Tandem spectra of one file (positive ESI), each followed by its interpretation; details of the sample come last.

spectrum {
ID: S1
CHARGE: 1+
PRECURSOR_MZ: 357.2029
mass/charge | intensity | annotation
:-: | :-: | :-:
86.0953 | 13 | 
148.1120 | 41 | C10H14N+
150.1284 | 56 | C10H16N+
178.1210 | 14 | 
201.1236 | 35 | C9H17N2O3+ loss of C8H12O3
259.1805 | 55 | C16H23N2O+ loss of CH6O5
277.1924 | 100 | C16H25N2O2+ loss of CH4O4
295.2025 | 62 | C16H27N2O3+ loss of CH2O3
313.2146 | 34 | 
357.2041 | 12 | precursor
}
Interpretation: Ion formula probably C17H29N2O6+. (p = 0.59). RT 169 s.

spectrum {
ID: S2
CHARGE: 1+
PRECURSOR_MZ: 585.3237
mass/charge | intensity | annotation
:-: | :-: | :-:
126.0553 | 5 | C6H8NO2+
143.1176 | 11 | C7H15N2O+
171.1136 | 13 | C8H15N2O2+
199.1087 | 5 | C9H15N2O3+
217.1187 | 39 | C9H17N2O4+
314.1721 | 100 | C14H24N3O5+
315.1754 | 15 | 
385.2079 | 9 | C17H29N4O6+
415.2185 | 16 | C18H31N4O7+ loss of C8H14N2O2
585.3232 | 10 | precursor
}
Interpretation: Ion C26H45N6O9+, likely [M+H]+ of C26H44N6O9; structure open. Class: Polypeptides. (p = 0.96). RT 156 s.
Candidates for C26H44N6O9 [M+H]+, with the chance of each: CC(N)C(=O)NC(C(=O)NC(C(=O)N1CCCC1C(=O)N1CCCC1C(=O)NC(C(=O)O)C(C)O)C(C)O)C(C)C (in silico): 0.15; none of these: 0.85

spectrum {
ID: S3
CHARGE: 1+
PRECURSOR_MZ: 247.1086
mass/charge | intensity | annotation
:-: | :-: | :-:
118.0659 | 28 | C8H8N+ loss of C5H7NO3
130.0652 | 64 | C9H8N+ indolylmethyl (quinolinium)
132.0813 | 51 | C9H10N+ loss of C4H5NO3
144.0796 | 21 | 
146.0600 | 45 | C9H8NO+ loss of C4H7NO2
159.0930 | 100 | 
188.0717 | 94 | C11H10NO2+ loss of C2H5NO
201.1029 | 89 | C12H13N2O+ loss of CH2O2
205.0990 | 28 | 
247.1098 | 22 | precursor
}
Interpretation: [M+H]+ of N-Acetyltryptophan (C13H14N2O3); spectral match. C(C)(=O)NC(Cc1c[nH]c2ccccc12)C(=O)O. RT 175 s.

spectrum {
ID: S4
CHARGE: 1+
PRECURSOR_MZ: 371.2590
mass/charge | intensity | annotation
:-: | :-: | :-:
145.1034 | 14 | 
159.1158 | 18 | 
169.1016 | 14 | C13H13+
211.1490 | 15 | C16H19+ loss of C8H16O3
237.1636 | 14 | C18H21+ loss of C6H14O3
252.1877 | 14 | C19H24+•
335.2389 | 21 | C24H31O+ loss of 2 H2O
353.2495 | 100 | C24H33O2+ loss of H2O
354.2518 | 21 | 
371.2578 | 51 | precursor
}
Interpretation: Level 3: related to the [M+H-H2O]+ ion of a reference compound, CC(C=CC(=O)O)C1CCC2C3C(O)CC4CC(O)CCC4(C)C3CCC12C, with -H2 (-2.0157 Da). 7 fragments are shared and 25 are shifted. Ion formula C24H35O3+. The link is tentative. RT 198 s.

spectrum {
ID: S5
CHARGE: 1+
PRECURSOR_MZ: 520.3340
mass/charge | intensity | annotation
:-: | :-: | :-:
86.0949 | 14 | 
87.0442 | 19 | C4H7O2+
89.0600 | 76 | C4H9O2+
116.0702 | 13 | 
133.0859 | 100 | C6H13O3+
177.1141 | 53 | C11H15NO+•
219.1031 | 18 | 
221.1388 | 15 | C10H21O5+
503.3070 | 48 | C22H47O12+ loss of NH3
504.3116 | 13 | 
}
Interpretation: The ion is C22H50NO12+. Class: Organooxygen compounds. (p = 1.00). RT 169 s.

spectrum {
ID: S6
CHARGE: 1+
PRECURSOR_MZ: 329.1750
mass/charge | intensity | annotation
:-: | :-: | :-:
79.0540 | 6 | C6H7+
83.0826 | 6 | 
84.0803 | 8 | 
85.0293 | 14 | C4H5O2+
105.0336 | 12 | C7H5O+
144.1040 | 6 | 
149.0600 | 100 | C9H9O2+ loss of C11H16O2
162.1109 | 10 | 
296.1844 | 6 | 
306.1696 | 6 | 
}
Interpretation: The ion is C20H25O4+. (p = 0.96). RT 197 s.

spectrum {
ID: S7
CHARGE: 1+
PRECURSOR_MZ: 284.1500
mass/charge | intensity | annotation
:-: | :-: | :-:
93.0708 | 5 | C7H9+ loss of C7H13NO5
103.0553 | 4 | 
121.0650 | 53 | C8H9O+ loss of C6H13NO4
146.0815 | 4 | C6H12NO3+ loss of C8H10O2
266.1398 | 100 | C14H20NO4+ loss of H2O
267.1434 | 18 | 
284.1509 | 8 | precursor
}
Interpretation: Ion C14H22NO5+, likely [M+H]+ of C14H21NO5; structure open. (p = 0.91). RT 130 s.

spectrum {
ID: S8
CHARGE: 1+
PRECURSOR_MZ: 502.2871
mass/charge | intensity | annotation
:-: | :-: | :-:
116.0705 | 64 | C5H10NO2+
159.1131 | 100 | C7H15N2O2+
187.1079 | 63 | C8H15N2O3+
201.1252 | 39 | 
217.1187 | 75 | C9H17N2O4+
286.1772 | 51 | C13H24N3O4+
287.1804 | 10 | 
369.2147 | 13 | C17H29N4O5+ loss of C5H11NO3
387.2255 | 69 | C17H31N4O6+ loss of C5H9NO2
388.2290 | 15 | 
}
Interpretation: Ion C22H40N5O8+, likely [M+H]+ of C22H39N5O8; structure open. (p = 0.99). RT 159 s.
Candidates for C22H39N5O8 [M+H]+, with the chance of each: CC(C)C(NC(=O)C(N)CO)C(=O)NC(C(=O)NC(C(=O)N1CCCC1C(=O)O)C(C)O)C(C)C: 0.34; none of these: 0.66

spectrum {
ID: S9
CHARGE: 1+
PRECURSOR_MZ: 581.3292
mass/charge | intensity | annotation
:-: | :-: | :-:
116.0707 | 27 | C5H10NO2+
141.1024 | 48 | C7H13N2O+
169.0975 | 53 | C8H13N2O2+
169.1327 | 29 | 
213.1244 | 100 | C10H17N2O3+
365.2187 | 27 | 
448.2557 | 20 | C22H34N5O5+ loss of C5H11NO3
466.2682 | 79 | 
467.2715 | 20 | 
581.3315 | 63 | precursor
}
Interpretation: Ion C27H45N6O8+, likely [M+H]+ of C27H44N6O8; structure open. Class: Polypeptides. (p = 0.96). RT 159 s.
Candidates for C27H44N6O8 [M+H]+, with the chance of each: CC(N)C(=O)N1CCCC1C(=O)N1CCCC1C(=O)NC(C(=O)NC(C(=O)N1CCCC1C(=O)O)C(C)O)C(C)C (in silico): 0.17; none of these: 0.83

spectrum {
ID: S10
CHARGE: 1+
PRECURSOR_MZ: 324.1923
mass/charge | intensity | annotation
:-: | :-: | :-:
95.0599 | 13 | C5H7N2+
164.0682 | 4 | 
221.1635 | 5 | 
247.1455 | 7 | C14H19N2O2+ loss of C2H7NO2
253.1530 | 4 | 
265.1553 | 39 | C14H21N2O3+ loss of C2H5NO
266.1597 | 3 | 
282.1817 | 9 | C14H24N3O3+ loss of C2H2O
306.1830 | 3 | C16H24N3O3+ loss of H2O
324.1935 | 100 | precursor
}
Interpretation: Ion formula probably C16H26N3O4+. (p = 0.83). RT 169 s.

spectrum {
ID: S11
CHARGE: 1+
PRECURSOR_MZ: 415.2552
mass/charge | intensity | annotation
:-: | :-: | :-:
86.0964 | 13 | C5H12N+
116.0703 | 63 | C5H10NO2+
171.1503 | 34 | C9H19N2O+
187.1080 | 71 | C8H15N2O3+
199.1456 | 63 | 
201.1241 | 16 | C9H17N2O3+
217.1191 | 100 | C9H17N2O4+ loss of C10H18N2O2
298.1791 | 12 | 
300.1931 | 42 | C14H26N3O4+ loss of C5H9NO2
397.2477 | 18 | 
}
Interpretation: Ion C19H35N4O6+, likely [M+H]+ of C19H34N4O6; structure open. Class: Carboxylic acids and derivatives. (p = 0.98). RT 157 s.
Candidates for C19H34N4O6 [M+H]+, with the chance of each: CC(C)C(N)C(=O)NC(C(=O)NC(C(=O)N1CCCC1C(=O)O)C(C)O)C(C)C (in silico): 0.14; none of these: 0.86

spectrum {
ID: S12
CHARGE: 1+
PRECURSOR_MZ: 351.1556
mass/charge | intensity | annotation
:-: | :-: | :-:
118.0641 | 40 | 
130.0645 | 59 | C9H8N+
144.0805 | 50 | C10H10N+
146.0595 | 100 | C9H8NO+
156.0730 | 38 | 
188.0720 | 75 | 
229.0966 | 70 | C13H13N2O2+ loss of C4H10O4
271.1100 | 30 | 
316.1203 | 74 | 
333.1450 | 52 | C17H21N2O5+ loss of H2O
}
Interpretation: Ion C17H23N2O6+, likely [M+H]+ of C17H22N2O6; structure open. (p = 0.96). RT 159 s.

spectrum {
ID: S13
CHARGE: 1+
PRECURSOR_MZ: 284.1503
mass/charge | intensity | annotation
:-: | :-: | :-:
121.0650 | 44 | C8H9O+ loss of C6H13NO4
122.0690 | 4 | 
146.0806 | 6 | C6H12NO3+ loss of C8H10O2
266.1400 | 100 | C14H20NO4+ loss of H2O
267.1439 | 12 | 
268.1463 | 2 | 
284.1499 | 10 | precursor
}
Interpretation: Ion C14H22NO5+, likely [M+H]+ of C14H21NO5; structure open. (p = 0.91). RT 98 s.

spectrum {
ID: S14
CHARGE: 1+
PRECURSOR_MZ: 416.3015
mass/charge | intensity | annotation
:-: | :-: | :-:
81.0688 | 5 | 
85.0280 | 15 | C4H5O2+
135.0806 | 4 | C9H11O+
143.1089 | 5 | 
144.1007 | 4 | 
149.1334 | 4 | C11H17+
167.0676 | 7 | 
414.2365 | 6 | 
414.2923 | 12 | 
416.3033 | 100 | precursor
}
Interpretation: [M+H]+ of CAR 15:1;O2, C22H41NO6 (rule-based lipid annotation). RT 180 s.

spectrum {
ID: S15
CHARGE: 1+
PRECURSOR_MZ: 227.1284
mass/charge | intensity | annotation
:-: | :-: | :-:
95.0859 | 15 | C7H11+ loss of C5H8O4
105.0324 | 32 | 
136.1120 | 15 | 
149.0605 | 100 | C9H9O2+ loss of C3H10O2
150.0638 | 14 | 
153.0899 | 16 | 
163.1122 | 46 | C11H15O+ loss of CH2O2 + H2O
181.1260 | 22 | 
211.0972 | 16 | C11H15O4+ loss of CH4
227.1287 | 43 | precursor
}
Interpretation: The ion is C12H19O4+. (p = 0.98). RT 195 s.
Candidates for C12H18O4 [M+H]+, with the chance of each: Senkyunolide N, CCCCC1OC(=O)C2=C1CCC(O)C2O: 0.14; none of these: 0.86

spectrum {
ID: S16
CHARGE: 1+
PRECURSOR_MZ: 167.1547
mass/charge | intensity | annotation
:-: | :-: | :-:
82.0648 | 4 | C5H8N+ loss of C5H11N
84.0802 | 4 | C5H10N+ loss of C5H9N
86.0962 | 30 | C5H12N+ loss of C5H7N
94.0648 | 11 | C6H8N+ loss of C4H11N
98.0979 | 2 | 
120.0812 | 1 | 
140.0715 | 2 | 
150.1281 | 73 | C10H16N+ loss of NH3
151.1316 | 5 | 
167.1549 | 100 | precursor
}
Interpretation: The ion is C10H19N2+. (p = 1.00). RT 167 s.

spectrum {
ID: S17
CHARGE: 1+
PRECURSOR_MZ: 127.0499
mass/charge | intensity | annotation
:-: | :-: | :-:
82.0286 | 2 | C4H4NO+ loss of CH3NO
82.0657 | 4 | 
84.0442 | 10 | C4H6NO+ loss of HNCO
84.9595 | 5 | 
98.0588 | 2 | 
99.0474 | 2 | 
99.0784 | 2 | 
109.0300 | 6 | 
110.0237 | 14 | C5H4NO2+ loss of NH3
127.0504 | 100 | precursor
}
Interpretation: Ion C5H7N2O2+, likely [M+H]+ of C5H6N2O2; structure open. Class: Diazines. (p = 0.90). RT 42 s.
Candidates for C5H6N2O2 [M+H]+, with the chance of each: Thymine, Cc1cnc(O)nc1O: 0.18; none of these: 0.82

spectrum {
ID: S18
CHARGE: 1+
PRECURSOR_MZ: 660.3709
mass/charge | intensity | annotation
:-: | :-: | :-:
127.0864 | 45 | C6H11N2O+
155.0810 | 51 | C7H11N2O2+
195.1118 | 17 | C8H13N5O+•
213.1230 | 54 | C10H17N2O3+
252.1350 | 20 | C12H18N3O3+
420.2655 | 15 | C26H34N3O2+
448.2555 | 86 | C22H34N5O5+
449.2628 | 16 | C19H37N4O8+
506.2991 | 19 | C25H40N5O6+ loss of C7H10N2O2
660.3717 | 100 | precursor
}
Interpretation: Ion C32H50N7O8+, likely [M+H]+ of C32H49N7O8; structure open. Class: Polypeptides. (p = 0.93). RT 167 s.
Candidates for C32H49N7O8 [M+H]+, with the chance of each: CC(C)C(NC(=O)C1CCCN1C(=O)C1CCCN1C(=O)C1CCCN1C(=O)CN)C(=O)N1CCCC1C(=O)N1CCCC1C(=O)O (in silico): 0.15; none of these: 0.85

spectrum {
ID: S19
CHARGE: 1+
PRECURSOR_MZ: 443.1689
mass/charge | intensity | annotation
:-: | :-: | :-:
86.0962 | 5 | 
123.0807 | 8 | C8H11O+
128.0614 | 4 | 
138.0938 | 4 | 
147.0816 | 8 | C10H11O+
233.0784 | 100 | C11H14NaO4+
234.0810 | 17 | 
387.2529 | 5 | 
441.2414 | 4 | 
441.2509 | 4 | 
}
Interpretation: The ion is C22H28NaO8+. (p = 0.94). RT 188 s.

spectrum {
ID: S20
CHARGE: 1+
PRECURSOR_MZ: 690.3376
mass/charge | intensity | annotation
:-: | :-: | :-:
116.0702 | 8 | C5H10NO2+
164.0707 | 6 | C9H10NO2+
212.0753 | 8 | 
213.1241 | 100 | C10H17N2O3+
214.1269 | 10 | 
248.0961 | 12 | 
301.1211 | 10 | 
329.1171 | 7 | 
424.1898 | 8 | 
636.3058 | 9 | C37H37F3N7+ loss of 3 H2O
}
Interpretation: Level 4: C37H42F3N7O3 | [M+H]+. RT 163 s.

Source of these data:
Organism: Homo sapiens
Mass spectrometer: maXis
Recent antibiotic use: <1 month
Extract: ethanol extraction
Material: stool
Clinical group: rotavirus vaccine non-responder
Data set: CMI - UVA Fecal Metabolomics 10.11.2018
Keywords: CMI, GNPS, Fecal, Metabolomics
